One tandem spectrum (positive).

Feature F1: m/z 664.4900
81.070 18 C6H9+
85.101 10 C6H13+
95.086 29 C7H11+
109.101 15 C8H13+
111.117 9 C8H15+
123.117 11 C9H15+
147.116 11 C11H15+
223.052 29 C11H12O3P+
433.154 15
453.123 10
509.185 22
509.457 33 C32H61O4+
523.473 100 C33H63O4+
621.311 84
Annotation: Lipid: PE 30:0 (C35H70NO8P, [M+H]+). tR 5.9 min.

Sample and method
Species: Bacillus subtilis
Instrument: Q Exactive
Study: Bacillus-Fungus interaction IV
Keywords: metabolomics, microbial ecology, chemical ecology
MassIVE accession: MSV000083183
